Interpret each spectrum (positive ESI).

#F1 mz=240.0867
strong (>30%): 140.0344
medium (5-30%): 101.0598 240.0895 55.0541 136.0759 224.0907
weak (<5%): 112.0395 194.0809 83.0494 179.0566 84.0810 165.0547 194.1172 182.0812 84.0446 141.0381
Ion C11H14NO5+, likely [M+H]+ of C11H13NO5; structure open. Likely class: Pyridines and derivatives. Estimated probability 0.98. Retention 20 s.
Peaks:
m/z 240.0895 C11H14NO5+ (precursor)
m/z 194.0809 C10H12NO3+ (CH2O2 lost)
m/z 140.0344 C6H6NO3+
m/z 136.0759 C8H10NO+
m/z 112.0395 C5H6NO2+
m/z 101.0598 C5H9O2+
m/z 83.0494 C5H7O+
m/z 55.0541 C4H7+

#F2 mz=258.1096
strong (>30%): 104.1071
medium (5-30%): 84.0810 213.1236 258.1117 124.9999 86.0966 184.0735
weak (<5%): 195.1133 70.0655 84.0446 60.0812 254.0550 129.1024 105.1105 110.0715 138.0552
The ion is C8H21NO6P+. Likely class: Glycerophospholipids. Estimated probability 1.00. Retention 22 s.
Peaks:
m/z 258.1117 C8H21NO6P+ (precursor)
m/z 184.0735 C5H15NO4P+ (C3H6O2 lost)
m/z 124.9999 C2H6O4P+
m/z 104.1071 C5H14NO+
m/z 86.0966 C5H12N+
m/z 84.0810 C5H10N+

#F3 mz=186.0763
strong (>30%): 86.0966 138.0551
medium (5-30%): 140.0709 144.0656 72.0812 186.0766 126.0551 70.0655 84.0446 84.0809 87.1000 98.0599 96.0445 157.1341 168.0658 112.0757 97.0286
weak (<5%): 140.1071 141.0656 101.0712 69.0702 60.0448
The ion is C8H12NO4+. Estimated probability 1.00. Retention 25 s.
Peaks:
m/z 186.0766 C8H12NO4+ (precursor)
m/z 168.0658 C8H10NO3+ (H2O lost)
m/z 144.0656 C6H10NO3+ (C2H2O lost)
m/z 140.0709 C7H10NO2+ (CH2O2 lost)
m/z 138.0551 C7H8NO2+ (CH4O2 lost)
m/z 126.0551 C6H8NO2+ (C2H4O2 lost)
m/z 112.0757 C6H10NO+ (C2H2O3 lost)
m/z 98.0599 C5H8NO+ (C3H4O3 lost)
m/z 97.0286 C5H5O2+ (C3H7NO2 lost)
m/z 96.0445 C5H6NO+ (C3H6O3 lost)
m/z 86.0966 C5H12N+ (C3O4 lost)
m/z 84.0809 C5H10N+
m/z 84.0446 C4H6NO+
m/z 72.0812 C4H10N+
m/z 70.0655 C4H8N+
m/z 69.0702 C5H9+
m/z 60.0448 C2H6NO+

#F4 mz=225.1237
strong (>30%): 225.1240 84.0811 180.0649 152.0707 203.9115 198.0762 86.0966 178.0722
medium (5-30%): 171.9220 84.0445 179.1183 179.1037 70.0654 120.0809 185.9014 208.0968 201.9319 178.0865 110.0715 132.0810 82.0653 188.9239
The ion is C11H17N2O3+. Estimated probability 0.99. Retention 26 s.
Peaks:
m/z 225.1240 C11H17N2O3+ (precursor)
m/z 208.0968 C11H14NO3+ (NH3 lost)
m/z 180.0649 C9H10NO3+ (C2H7N lost)
m/z 179.1183 C10H15N2O+ (CH2O2 lost)
m/z 178.0865 C10H12NO2+ (CH5NO lost)
m/z 152.0707 C8H10NO2+ (C3H7NO lost)
m/z 132.0810 C9H10N+ (C2H7NO3 lost)
m/z 120.0809 C8H10N+
m/z 86.0966 C5H12N+
m/z 84.0811 C5H10N+
m/z 84.0445 C4H6NO+
m/z 82.0653 C5H8N+
m/z 70.0654 C4H8N+

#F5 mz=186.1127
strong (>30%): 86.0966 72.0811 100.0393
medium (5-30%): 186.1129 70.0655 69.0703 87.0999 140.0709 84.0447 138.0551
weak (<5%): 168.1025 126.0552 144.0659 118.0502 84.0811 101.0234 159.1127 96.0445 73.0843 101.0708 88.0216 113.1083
The ion is C9H16NO3+. Estimated probability 0.99. Retention 35 s.
Peaks:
m/z 186.1129 C9H16NO3+ (precursor)
m/z 168.1025 C9H14NO2+ (H2O lost)
m/z 144.0659 C6H10NO3+ (C3H6 lost)
m/z 140.0709 C7H10NO2+ (C2H6O lost)
m/z 138.0551 C7H8NO2+ (C2H8O lost)
m/z 126.0552 C6H8NO2+ (C3H8O lost)
m/z 100.0393 C4H6NO2+ (C5H10O lost)
m/z 86.0966 C5H12N+
m/z 84.0447 C4H6NO+
m/z 72.0811 C4H10N+
m/z 70.0655 C4H8N+
m/z 69.0703 C5H9+

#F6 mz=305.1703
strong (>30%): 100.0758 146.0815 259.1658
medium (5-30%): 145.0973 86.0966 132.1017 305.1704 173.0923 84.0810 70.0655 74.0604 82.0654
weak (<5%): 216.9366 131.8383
Ion C13H25N2O6+, likely [M+H]+ of C13H24N2O6; structure open. Likely class: Carboxylic acids and derivatives. Estimated probability 0.98. Retention 49 s.
Peaks:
m/z 305.1704 C13H25N2O6+ (precursor)
m/z 259.1658 C12H23N2O4+ (CH2O2 lost)
m/z 173.0923 C7H13N2O3+
m/z 146.0815 C6H12NO3+
m/z 145.0973 C6H13N2O2+
m/z 132.1017 C6H14NO2+
m/z 100.0758 C5H10NO+
m/z 86.0966 C5H12N+
m/z 84.0810 C5H10N+
m/z 82.0654 C5H8N+
m/z 74.0604 C3H8NO+
m/z 70.0655 C4H8N+
Ranked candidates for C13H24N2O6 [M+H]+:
CCC(C)C(NC(=O)C(NC(C)C(=O)O)C(C)O)C(=O)O (in silico), p=0.05
CCC(C)C(NC(=O)C(C)NC(C(=O)O)C(C)O)C(=O)O (in silico), p=0.05
none of these, p=0.90

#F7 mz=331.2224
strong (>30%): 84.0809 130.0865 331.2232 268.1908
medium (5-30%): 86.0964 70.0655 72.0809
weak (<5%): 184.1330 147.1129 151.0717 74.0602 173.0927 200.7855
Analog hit: Lys-C8:0 | CCCCCCCC(=O)NC(CCCCN)C(=O)O | [M+H]+ | delta +58.0055 | +C2H2O2. 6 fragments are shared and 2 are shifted. Formula C16H30N2O5, [M+H]+. The scaffold is a hypothesis. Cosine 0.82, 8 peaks. Retention 61 s.
Peaks:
m/z 331.2232 C16H31N2O5+ (precursor)
m/z 268.1908 C15H26NO3+ (CH5NO2 lost)
m/z 184.1330 C10H18NO2+
m/z 147.1129 C6H15N2O2+
m/z 130.0865 C6H12NO2+
m/z 86.0964 C5H12N+
m/z 84.0809 C5H10N+
m/z 72.0809 C4H10N+
m/z 70.0655 C4H8N+

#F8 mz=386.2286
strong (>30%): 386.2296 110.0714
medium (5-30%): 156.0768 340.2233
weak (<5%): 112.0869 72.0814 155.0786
Tentative composition C18H32N3O6+. Likely class: Carboxylic acids and derivatives. Estimated probability 0.62. Retention 76 s.
Peaks:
m/z 386.2296 C18H32N3O6+ (precursor)
m/z 340.2233 C17H30N3O4+ (CH2O2 lost)
m/z 156.0768 C6H10N3O2+
m/z 112.0869 C5H10N3+
m/z 110.0714 C5H8N3+
m/z 72.0814 C4H10N+

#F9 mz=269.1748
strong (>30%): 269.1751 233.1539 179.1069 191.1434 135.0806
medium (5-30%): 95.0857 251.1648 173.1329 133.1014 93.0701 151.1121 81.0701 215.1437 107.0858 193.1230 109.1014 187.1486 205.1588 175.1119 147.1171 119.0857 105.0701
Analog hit: Verrucarol | CC1=CC2OC3CC(O)C(C)(C2(CO)CC1)C31CO1 | [M+H]+ | delta +2.0157 | +H2. 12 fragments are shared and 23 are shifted. Formula C15H24O4, [M+H]+. Treat the relationship as a lead only. Retention 134 s.
Peaks:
m/z 269.1751 C15H25O4+ (precursor)
m/z 251.1648 C15H23O3+ (H2O lost)
m/z 233.1539 C15H21O2+ (2 H2O lost)
m/z 215.1437 C15H19O+ (3 H2O lost)
m/z 205.1588 C14H21O+ (CH2O2 + H2O lost)
m/z 191.1434 C13H19O+ (C2H6O3 lost)
m/z 187.1486 C14H19+ (CH6O4 lost)
m/z 175.1119 C12H15O+ (C3H10O3 lost)
m/z 173.1329 C13H17+ (C2H8O4 lost)
m/z 147.1171 C11H15+
m/z 135.0806 C9H11O+
m/z 133.1014 C10H13+
m/z 119.0857 C9H11+
m/z 109.1014 C8H13+
m/z 107.0858 C8H11+
m/z 105.0701 C8H9+
m/z 95.0857 C7H11+
m/z 93.0701 C7H9+
m/z 81.0701 C6H9+

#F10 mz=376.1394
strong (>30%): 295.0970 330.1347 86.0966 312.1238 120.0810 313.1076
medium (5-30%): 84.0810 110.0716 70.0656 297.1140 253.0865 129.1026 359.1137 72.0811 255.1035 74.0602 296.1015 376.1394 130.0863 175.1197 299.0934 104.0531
The ion is C19H22NO7+. Estimated probability 0.98. Retention 137 s.
Peaks:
m/z 376.1394 C19H22NO7+ (precursor)
m/z 359.1137 C19H19O7+ (NH3 lost)
m/z 330.1347 C18H20NO5+ (CH2O2 lost)
m/z 313.1076 C18H17O5+ (CH5NO2 lost)
m/z 312.1238 C18H18NO4+ (CH2O2 + H2O lost)
m/z 297.1140 C18H17O4+ (CH5NO3 lost)
m/z 295.0970 C18H15O4+ (CH7NO3 lost)
m/z 253.0865 C16H13O3+
m/z 130.0863 C6H12NO2+
m/z 120.0810 C8H10N+
m/z 86.0966 C5H12N+
m/z 84.0810 C5H10N+
m/z 74.0602 C3H8NO+
m/z 72.0811 C4H10N+
m/z 70.0656 C4H8N+

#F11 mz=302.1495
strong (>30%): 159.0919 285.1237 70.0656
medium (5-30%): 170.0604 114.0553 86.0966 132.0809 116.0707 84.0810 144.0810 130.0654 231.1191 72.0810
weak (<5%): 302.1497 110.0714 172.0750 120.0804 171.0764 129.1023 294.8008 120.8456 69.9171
The ion is C16H20N3O3+. Likely class: Carboxylic acids and derivatives. Estimated probability 1.00. Retention 144 s.
Peaks:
m/z 302.1497 C16H20N3O3+ (precursor)
m/z 285.1237 C16H17N2O3+ (NH3 lost)
m/z 172.0750 C11H10NO+
m/z 170.0604 C11H8NO+
m/z 159.0919 C10H11N2+
m/z 144.0810 C10H10N+
m/z 132.0809 C9H10N+
m/z 130.0654 C9H8N+
m/z 116.0707 C5H10NO2+
m/z 114.0553 C5H8NO2+
m/z 110.0714 C5H8N3+
m/z 86.0966 C5H12N+
m/z 84.0810 C5H10N+
m/z 72.0810 C4H10N+
m/z 70.0656 C4H8N+

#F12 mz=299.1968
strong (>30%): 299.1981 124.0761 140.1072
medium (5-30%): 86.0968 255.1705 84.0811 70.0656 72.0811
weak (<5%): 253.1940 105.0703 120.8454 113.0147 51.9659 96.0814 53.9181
Tentative composition C15H27N2O4+. This ion alone may not settle the call. Estimated probability 0.73. Retention 174 s.
Peaks:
m/z 299.1981 C15H27N2O4+ (precursor)
m/z 255.1705 C13H23N2O3+ (C2H4O lost)
m/z 140.1072 C8H14NO+
m/z 124.0761 C7H10NO+
m/z 105.0703 C8H9+
m/z 96.0814 C6H10N+
m/z 86.0968 C5H12N+
m/z 84.0811 C5H10N+
m/z 72.0811 C4H10N+
m/z 70.0656 C4H8N+

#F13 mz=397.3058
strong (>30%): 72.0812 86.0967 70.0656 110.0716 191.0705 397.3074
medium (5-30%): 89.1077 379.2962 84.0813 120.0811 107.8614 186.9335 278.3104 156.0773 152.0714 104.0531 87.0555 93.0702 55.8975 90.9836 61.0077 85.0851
Tentative composition C22H41N2O4+. Estimated probability 0.75. Retention 176 s.
Peaks:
m/z 397.3074 C22H41N2O4+ (precursor)
m/z 379.2962 C22H39N2O3+ (H2O lost)
m/z 191.0705 C11H11O3+
m/z 152.0714 C8H10NO2+
m/z 120.0811 C8H10N+
m/z 93.0702 C7H9+
m/z 89.1077 C4H13N2+
m/z 87.0555 C3H7N2O+
m/z 86.0967 C5H12N+
m/z 84.0813 C5H10N+
m/z 72.0812 C4H10N+
m/z 70.0656 C4H8N+

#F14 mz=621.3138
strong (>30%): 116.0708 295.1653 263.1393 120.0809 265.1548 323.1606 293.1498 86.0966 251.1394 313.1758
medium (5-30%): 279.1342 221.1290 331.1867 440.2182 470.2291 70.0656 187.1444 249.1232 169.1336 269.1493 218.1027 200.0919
The ion is C30H45N4O10+. Estimated probability 0.93. Retention 179 s.
Peaks:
m/z 470.2291 C25H32N3O6+
m/z 440.2182 C24H30N3O5+
m/z 331.1867 C15H27N2O6+
m/z 323.1606 C16H23N2O5+
m/z 313.1758 C15H25N2O5+
m/z 295.1653 C15H23N2O4+
m/z 293.1498 C15H21N2O4+
m/z 279.1342 C14H19N2O4+
m/z 269.1493 C13H21N2O4+
m/z 265.1548 C14H21N2O3+
m/z 263.1393 C14H19N2O3+
m/z 251.1394 C13H19N2O3+
m/z 249.1232 C13H17N2O3+
m/z 221.1290 C12H17N2O2+
m/z 218.1027 C9H16NO5+
m/z 200.0919 C9H14NO4+
m/z 187.1444 C9H19N2O2+
m/z 169.1336 C9H17N2O+
m/z 120.0809 C8H10N+
m/z 116.0708 C5H10NO2+
m/z 86.0966 C5H12N+
m/z 70.0656 C4H8N+

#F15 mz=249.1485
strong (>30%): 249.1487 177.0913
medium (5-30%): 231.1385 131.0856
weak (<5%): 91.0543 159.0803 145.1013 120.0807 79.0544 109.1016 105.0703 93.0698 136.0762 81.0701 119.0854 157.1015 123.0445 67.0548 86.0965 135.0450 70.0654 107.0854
The ion is C15H21O3+. Estimated probability 1.00. Retention 184 s.
Peaks:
m/z 249.1487 C15H21O3+ (precursor)
m/z 231.1385 C15H19O2+ (H2O lost)
m/z 177.0913 C11H13O2+ (C4H8O lost)
m/z 159.0803 C11H11O+ (C4H10O2 lost)
m/z 145.1013 C11H13+
m/z 131.0856 C10H11+
m/z 109.1016 C8H13+
m/z 105.0703 C8H9+
m/z 93.0698 C7H9+
m/z 91.0543 C7H7+
m/z 79.0544 C6H7+

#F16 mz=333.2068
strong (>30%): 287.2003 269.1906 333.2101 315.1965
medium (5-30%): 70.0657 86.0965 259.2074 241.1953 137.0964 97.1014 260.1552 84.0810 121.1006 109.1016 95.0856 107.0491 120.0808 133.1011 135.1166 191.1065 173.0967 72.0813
Formula C20H28O4 ([M+H]+), rings plus double bonds: 7. No structure assigned. Retention 188 s.
Peaks:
m/z 333.2101 C20H29O4+ (precursor)
m/z 315.1965 C20H27O3+ (H2O lost)
m/z 287.2003 C19H27O2+ (CH2O2 lost)
m/z 269.1906 C19H25O+ (CH2O2 + H2O lost)
m/z 260.1552 C20H20+•
m/z 241.1953 C18H25+ (C2H4O4 lost)
m/z 191.1065 C12H15O2+
m/z 173.0967 C12H13O+
m/z 137.0964 C9H13O+
m/z 135.1166 C10H15+
m/z 133.1011 C10H13+
m/z 121.1006 C9H13+
m/z 109.1016 C8H13+
m/z 107.0491 C7H7O+
m/z 97.1014 C7H13+
m/z 95.0856 C7H11+

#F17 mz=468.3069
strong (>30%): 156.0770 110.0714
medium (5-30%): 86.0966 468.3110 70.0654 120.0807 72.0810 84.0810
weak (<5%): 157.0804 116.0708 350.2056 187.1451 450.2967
The ion is C24H42N3O6+. Likely class: Carboxylic acids and derivatives. Estimated probability 1.00. Retention 202 s.
Peaks:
m/z 468.3110 C24H42N3O6+ (precursor)
m/z 156.0770 C6H10N3O2+
m/z 120.0807 C8H10N+
m/z 116.0708 C5H10NO2+
m/z 110.0714 C5H8N3+
m/z 86.0966 C5H12N+
m/z 84.0810 C5H10N+
m/z 72.0810 C4H10N+
m/z 70.0654 C4H8N+

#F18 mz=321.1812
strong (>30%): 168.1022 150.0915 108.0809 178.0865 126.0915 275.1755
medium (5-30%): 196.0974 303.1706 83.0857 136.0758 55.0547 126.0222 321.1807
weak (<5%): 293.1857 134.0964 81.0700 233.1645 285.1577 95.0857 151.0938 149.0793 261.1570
Ion C17H25N2O4+, likely [M+H]+ of C17H24N2O4; structure open. Estimated probability 0.92. Retention 216 s.
Peaks:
m/z 321.1807 C17H25N2O4+ (precursor)
m/z 303.1706 C17H23N2O3+ (H2O lost)
m/z 293.1857 C16H25N2O3+ (CO lost)
m/z 275.1755 C16H23N2O2+ (CH2O2 lost)
m/z 196.0974 C10H14NO3+
m/z 178.0865 C10H12NO2+
m/z 168.1022 C9H14NO2+
m/z 150.0915 C9H12NO+
m/z 136.0758 C8H10NO+
m/z 134.0964 C9H12N+
m/z 126.0915 C7H12NO+
m/z 108.0809 C7H10N+
m/z 83.0857 C6H11+
m/z 81.0700 C6H9+
m/z 55.0547 C4H7+

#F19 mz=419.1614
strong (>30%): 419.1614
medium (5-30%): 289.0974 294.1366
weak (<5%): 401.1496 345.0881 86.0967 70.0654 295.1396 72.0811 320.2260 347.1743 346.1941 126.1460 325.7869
Ion C19H28N2NaO5S+, likely [M+Na]+ of C19H28N2O5S; structure open. Estimated probability 0.91. Retention 229 s.
Peaks:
m/z 419.1614 C19H28N2NaO5S+ (precursor)
m/z 401.1496 C19H26N2NaO4S+ (H2O lost)
m/z 345.0881 C15H18N2NaO4S+ (C4H10O lost)
m/z 294.1366 C12H24NO5S+
m/z 289.0974 C13H18N2NaO2S+
m/z 86.0967 C5H12N+
m/z 72.0811 C4H10N+
m/z 70.0654 C4H8N+
Ranked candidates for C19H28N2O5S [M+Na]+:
CC(C)(CO)C(O)C(=O)NCCC(=O)NCCSC(=O)Cc1ccccc1 (in silico), p=0.21
none of these, p=0.79

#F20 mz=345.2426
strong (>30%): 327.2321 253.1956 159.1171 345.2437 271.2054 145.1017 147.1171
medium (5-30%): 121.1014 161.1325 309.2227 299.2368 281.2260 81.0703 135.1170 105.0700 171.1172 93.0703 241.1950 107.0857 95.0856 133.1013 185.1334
Level 3: related to the [M+H-H2O]+ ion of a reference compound, CC1(C(=O)O)CCCC2(C)C1CCC13CC(CCC21)C1(CO)OC31, with +C2H4 (+28.0313 Da). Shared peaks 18, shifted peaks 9. That gives C22H33O3+. The scaffold is a hypothesis. Retention 241 s.
Peaks:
m/z 345.2437 C22H33O3+ (precursor)
m/z 327.2321 C22H31O2+ (H2O lost)
m/z 309.2227 C22H29O+ (2 H2O lost)
m/z 299.2368 C21H31O+ (CH2O2 lost)
m/z 281.2260 C21H29+ (CH2O2 + H2O lost)
m/z 271.2054 C19H27O+ (C3H6O2 lost)
m/z 253.1956 C19H25+ (C3H8O3 lost)
m/z 241.1950 C18H25+
m/z 185.1334 C14H17+
m/z 171.1172 C13H15+
m/z 161.1325 C12H17+
m/z 159.1171 C12H15+
m/z 147.1171 C11H15+
m/z 145.1017 C11H13+
m/z 135.1170 C10H15+
m/z 133.1013 C10H13+
m/z 121.1014 C9H13+
m/z 107.0857 C8H11+
m/z 105.0700 C8H9+
m/z 95.0856 C7H11+
m/z 93.0703 C7H9+
m/z 81.0703 C6H9+

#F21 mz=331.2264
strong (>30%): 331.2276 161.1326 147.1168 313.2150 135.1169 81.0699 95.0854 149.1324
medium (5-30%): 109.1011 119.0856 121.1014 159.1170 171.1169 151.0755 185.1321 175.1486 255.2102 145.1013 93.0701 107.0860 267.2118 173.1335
The ion is C21H31O3+. Likely class: Steroids and steroid derivatives. Estimated probability 0.99. Retention 250 s.
Peaks:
m/z 331.2276 C21H31O3+ (precursor)
m/z 267.2118 C20H27+ (CH2O2 + H2O lost)
m/z 255.2102 C19H27+ (C2H4O3 lost)
m/z 185.1321 C14H17+
m/z 175.1486 C13H19+
m/z 173.1335 C13H17+
m/z 171.1169 C13H15+
m/z 161.1326 C12H17+
m/z 159.1170 C12H15+
m/z 151.0755 C9H11O2+
m/z 149.1324 C11H17+
m/z 147.1168 C11H15+
m/z 145.1013 C11H13+
m/z 135.1169 C10H15+
m/z 121.1014 C9H13+
m/z 119.0856 C9H11+
m/z 109.1011 C8H13+
m/z 107.0860 C8H11+
m/z 95.0854 C7H11+
m/z 93.0701 C7H9+
m/z 81.0699 C6H9+

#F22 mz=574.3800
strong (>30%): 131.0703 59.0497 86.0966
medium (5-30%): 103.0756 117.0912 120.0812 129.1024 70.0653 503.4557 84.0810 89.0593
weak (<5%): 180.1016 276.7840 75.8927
The ion is C26H56NO12+. Estimated probability 0.93. Retention 251 s.
Peaks:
m/z 180.1016 C10H14NO2+
m/z 131.0703 C6H11O3+
m/z 117.0912 C6H13O2+
m/z 103.0756 C5H11O2+
m/z 89.0593 C4H9O2+
m/z 59.0497 C3H7O+

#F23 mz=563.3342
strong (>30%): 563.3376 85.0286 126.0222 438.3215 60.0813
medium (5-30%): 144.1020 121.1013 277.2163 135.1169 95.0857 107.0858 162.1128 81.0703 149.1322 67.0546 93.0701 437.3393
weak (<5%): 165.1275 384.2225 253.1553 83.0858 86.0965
Ion C27H51N2O8S+, likely [M+H]+ of C27H50N2O8S; structure open. Estimated probability 0.93. Retention 274 s.
Peaks:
m/z 563.3376 C27H51N2O8S+ (precursor)
m/z 438.3215 C25H44NO5+
m/z 437.3393 C25H45N2O4+
m/z 384.2225 C20H34NO4S+
m/z 277.2163 C18H29O2+
m/z 253.1553 C13H21N2O3+
m/z 165.1275 C11H17O+
m/z 162.1128 C7H16NO3+
m/z 149.1322 C11H17+
m/z 144.1020 C7H14NO2+
m/z 135.1169 C10H15+
m/z 126.0222 C2H8NO3S+
m/z 121.1013 C9H13+
m/z 107.0858 C8H11+
m/z 95.0857 C7H11+
m/z 93.0701 C7H9+
m/z 86.0965 C5H12N+
m/z 85.0286 C4H5O2+
m/z 83.0858 C6H11+
m/z 81.0703 C6H9+
m/z 67.0546 C5H7+
m/z 60.0813 C3H10N+
Ranked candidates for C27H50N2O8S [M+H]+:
C[N+](C)(C)CC(CC(=O)[O-])OC(=O)CCCCCCCC=CCCCCCCCC(=O)NCCS(=O)(=O)O (in silico), p=0.19
none of these, p=0.81

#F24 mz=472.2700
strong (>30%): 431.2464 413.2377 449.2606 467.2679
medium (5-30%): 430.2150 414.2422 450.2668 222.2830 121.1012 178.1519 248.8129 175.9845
No annotation. Retention 316 s.

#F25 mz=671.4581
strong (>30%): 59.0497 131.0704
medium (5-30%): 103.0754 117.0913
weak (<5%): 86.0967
The ion is C33H67O13+. This ion alone may not settle the call. Estimated probability 0.95. Retention 332 s.
Peaks:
m/z 131.0704 C6H11O3+
m/z 117.0913 C6H13O2+
m/z 103.0754 C5H11O2+
m/z 59.0497 C3H7O+

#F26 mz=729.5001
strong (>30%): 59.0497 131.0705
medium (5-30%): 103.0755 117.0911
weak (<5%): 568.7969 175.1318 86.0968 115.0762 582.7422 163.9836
The ion is C36H73O14+. This ion alone may not settle the call. Estimated probability 0.92. Retention 349 s.
Peaks:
m/z 131.0705 C6H11O3+
m/z 117.0911 C6H13O2+
m/z 103.0755 C5H11O2+
m/z 59.0497 C3H7O+

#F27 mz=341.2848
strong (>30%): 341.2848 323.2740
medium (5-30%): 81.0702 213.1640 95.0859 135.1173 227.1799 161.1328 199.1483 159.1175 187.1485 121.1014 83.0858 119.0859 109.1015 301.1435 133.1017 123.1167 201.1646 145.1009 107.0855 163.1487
The ion is C24H37O+. Likely class: Steroids and steroid derivatives. Estimated probability 1.00. Retention 395 s.
Peaks:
m/z 341.2848 C24H37O+ (precursor)
m/z 323.2740 C24H35+ (H2O lost)
m/z 227.1799 C17H23+
m/z 213.1640 C16H21+
m/z 201.1646 C15H21+
m/z 199.1483 C15H19+
m/z 187.1485 C14H19+
m/z 163.1487 C12H19+
m/z 161.1328 C12H17+
m/z 159.1175 C12H15+
m/z 145.1009 C11H13+
m/z 135.1173 C10H15+
m/z 133.1017 C10H13+
m/z 123.1167 C9H15+
m/z 121.1014 C9H13+
m/z 119.0859 C9H11+
m/z 109.1015 C8H13+
m/z 107.0855 C8H11+
m/z 95.0859 C7H11+
m/z 83.0858 C6H11+
m/z 81.0702 C6H9+

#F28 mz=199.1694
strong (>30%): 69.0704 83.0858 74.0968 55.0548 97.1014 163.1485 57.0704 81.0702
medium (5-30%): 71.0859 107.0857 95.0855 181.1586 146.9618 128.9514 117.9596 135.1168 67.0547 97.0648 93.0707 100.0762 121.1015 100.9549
The ion is C12H23O2+. Estimated probability 1.00. Retention 411 s.
Peaks:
m/z 181.1586 C12H21O+ (H2O lost)
m/z 163.1485 C12H19+ (2 H2O lost)
m/z 135.1168 C10H15+ (C2H8O2 lost)
m/z 121.1015 C9H13+ (C3H10O2 lost)
m/z 107.0857 C8H11+ (C4H12O2 lost)
m/z 97.1014 C7H13+
m/z 97.0648 C6H9O+
m/z 95.0855 C7H11+
m/z 93.0707 C7H9+
m/z 83.0858 C6H11+
m/z 81.0702 C6H9+
m/z 71.0859 C5H11+
m/z 69.0704 C5H9+
m/z 67.0547 C5H7+
m/z 57.0704 C4H9+
m/z 55.0548 C4H7+
Ranked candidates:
5-Dodecanolide, CCCCCCCC1CCCC(=O)O1 as [M+H]+, p=0.30
3-hydroxylauric acid, CCCCCCCCCC(O)CC(=O)O as [M+H-H2O]+, p=0.03
none of these, p=0.67

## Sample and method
Source: Mus musculus
MS platform: Q Exactive
Extract: methanol-water (1:1)
Method: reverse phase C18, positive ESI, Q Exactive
Dataset: ABX 3D Mouse Plates 1-16
